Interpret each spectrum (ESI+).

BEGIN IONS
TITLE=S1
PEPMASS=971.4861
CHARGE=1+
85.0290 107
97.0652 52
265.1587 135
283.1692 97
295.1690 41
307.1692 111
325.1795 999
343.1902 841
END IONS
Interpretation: The ion is C48H75O20+. tR 4.9 min.
Peak assignments: 85.0290 C4H5O2+; 97.0652 C6H9O+; 265.1587 C19H21O+; 283.1692 C19H23O2+; 295.1690 C20H23O2+; 307.1692 C21H23O2+; 325.1795 C21H25O3+; 343.1902 C21H27O4+

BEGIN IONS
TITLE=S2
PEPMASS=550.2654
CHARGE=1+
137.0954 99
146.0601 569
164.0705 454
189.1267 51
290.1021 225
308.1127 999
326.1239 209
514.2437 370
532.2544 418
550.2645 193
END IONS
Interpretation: Best ion formula, uncertain: C28H40NO10+. tR 5.0 min.
Peak assignments: 137.0954 C9H13O+; 146.0601 C9H8NO+; 164.0705 C9H10NO2+; 189.1267 C13H17O+; 290.1021 C15H16NO5+; 308.1127 C15H18NO6+; 326.1239 C15H20NO7+; 514.2437 C28H36NO8+ (2 H2O lost); 532.2544 C28H38NO9+ (H2O lost); 550.2645 precursor

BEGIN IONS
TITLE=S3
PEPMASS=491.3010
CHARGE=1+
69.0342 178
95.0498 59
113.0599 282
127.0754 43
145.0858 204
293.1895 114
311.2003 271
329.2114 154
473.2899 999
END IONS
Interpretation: Likely formula C28H42O7 ([M+H]+, ion C28H43O7+). Class: Steroids and steroid derivatives. tR 4.9 min.
Peak assignments: 69.0342 C4H5O+; 95.0498 C6H7O+; 113.0599 C6H9O2+; 127.0754 C7H11O2+; 145.0858 C7H13O3+; 311.2003 C21H27O2+; 329.2114 C21H29O3+; 473.2899 C28H41O6+ (H2O lost)
Chance of each structure: COC1CC(OC2CCC3(C)C(=CCC4C3C(=O)C3OC(C)C5CCC4(O)C35C)C2)OC(C)C1O as [M+H]+ 10%; COC1CC(OC2CCC3(C)C(=CCC4C3CC(O)C3(C)C(O)(C(C)=O)CCC43O)C2)OC(C)C1O as [M+H-H2O]+ 8%; COC1CC(OC2CCC3(C)C(=CCC4C3CCC3(C)C5C6COC43OC5CO6)C2)OC(C)C1O as [M+H]+ 6%; not listed 76%

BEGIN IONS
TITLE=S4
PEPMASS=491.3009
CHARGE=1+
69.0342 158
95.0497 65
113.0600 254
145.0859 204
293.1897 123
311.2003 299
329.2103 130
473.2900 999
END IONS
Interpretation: Likely formula C28H42O7 ([M+H]+, ion C28H43O7+). tR 5.0 min.
Peak assignments: 69.0342 C4H5O+; 95.0497 C6H7O+; 113.0600 C6H9O2+; 145.0859 C7H13O3+; 311.2003 C21H27O2+; 329.2103 C21H29O3+; 473.2900 C28H41O6+ (H2O lost)
Chance of each structure: COC1CC(OC2CCC3(C)C(=CCC4C3C(=O)C3OC(C)C5CCC4(O)C35C)C2)OC(C)C1O as [M+H]+ 10%; COC1CC(OC2CCC3(C)C(=CCC4C3CC(O)C3(C)C(O)(C(C)=O)CCC43O)C2)OC(C)C1O as [M+H-H2O]+ 8%; COC1CC(OC2CCC3(C)C(=CCC4C3CCC3(C)C5C6COC43OC5CO6)C2)OC(C)C1O as [M+H]+ 6%; not listed 76%

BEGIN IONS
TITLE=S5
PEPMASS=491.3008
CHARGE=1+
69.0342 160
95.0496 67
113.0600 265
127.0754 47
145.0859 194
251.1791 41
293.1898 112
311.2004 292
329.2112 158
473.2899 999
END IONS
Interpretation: Likely formula C28H42O7 ([M+H]+, ion C28H43O7+). Class: Steroids and steroid derivatives. tR 5.0 min.
Peak assignments: 69.0342 C4H5O+; 95.0496 C6H7O+; 113.0600 C6H9O2+; 127.0754 C7H11O2+; 145.0859 C7H13O3+; 251.1791 C19H23+; 311.2004 C21H27O2+; 329.2112 C21H29O3+; 473.2899 C28H41O6+ (H2O lost)
Chance of each structure: COC1CC(OC2CCC3(C)C(=CCC4C3C(=O)C3OC(C)C5CCC4(O)C35C)C2)OC(C)C1O as [M+H]+ 10%; COC1CC(OC2CCC3(C)C(=CCC4C3CC(O)C3(C)C(O)(C(C)=O)CCC43O)C2)OC(C)C1O as [M+H-H2O]+ 8%; COC1CC(OC2CCC3(C)C(=CCC4C3CCC3(C)C5C6COC43OC5CO6)C2)OC(C)C1O as [M+H]+ 6%; not listed 76%

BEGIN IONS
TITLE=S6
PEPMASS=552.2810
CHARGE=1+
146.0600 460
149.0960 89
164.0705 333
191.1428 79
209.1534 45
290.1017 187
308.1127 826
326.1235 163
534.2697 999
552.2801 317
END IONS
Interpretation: Best ion formula, uncertain: C28H42NO10+. tR 5.0 min.
Peak assignments: 146.0600 C9H8NO+; 149.0960 C10H13O+; 164.0705 C9H10NO2+; 191.1428 C13H19O+; 209.1534 C13H21O2+; 290.1017 C15H16NO5+; 308.1127 C15H18NO6+; 326.1235 C15H20NO7+; 534.2697 C28H40NO9+ (H2O lost); 552.2801 precursor

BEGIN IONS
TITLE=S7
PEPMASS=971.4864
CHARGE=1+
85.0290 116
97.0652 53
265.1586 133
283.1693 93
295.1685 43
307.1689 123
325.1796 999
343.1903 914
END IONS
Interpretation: The ion is C48H75O20+. tR 5.0 min.
Peak assignments: 85.0290 C4H5O2+; 97.0652 C6H9O+; 265.1586 C19H21O+; 283.1693 C19H23O2+; 295.1685 C20H23O2+; 307.1689 C21H23O2+; 325.1796 C21H25O3+; 343.1903 C21H27O4+

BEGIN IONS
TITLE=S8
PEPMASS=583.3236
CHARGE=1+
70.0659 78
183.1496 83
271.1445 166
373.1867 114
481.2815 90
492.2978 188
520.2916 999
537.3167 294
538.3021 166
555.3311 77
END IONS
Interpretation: Likely formula C30H42N6O6 ([M+H]+, ion C30H43N6O6+). Class: Carboxylic acids and derivatives. tR 5.0 min.
Peak assignments: 70.0659 C4H8N+; 183.1496 C10H19N2O+; 271.1445 C16H19N2O2+; 373.1867 C19H25N4O4+; 481.2815 C27H37N4O4+; 492.2978 C28H38N5O3+ (C2H5NO3 lost); 520.2916 C29H38N5O4+ (CH5NO2 lost); 537.3167 C29H41N6O4+ (CH2O2 lost); 538.3021 C29H40N5O5+ (CH3NO lost); 555.3311 C29H43N6O5+ (CO lost)

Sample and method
Organism or sample type: Stapelia gigantea
Mass spectrometer: Orbitrap Fusion
Study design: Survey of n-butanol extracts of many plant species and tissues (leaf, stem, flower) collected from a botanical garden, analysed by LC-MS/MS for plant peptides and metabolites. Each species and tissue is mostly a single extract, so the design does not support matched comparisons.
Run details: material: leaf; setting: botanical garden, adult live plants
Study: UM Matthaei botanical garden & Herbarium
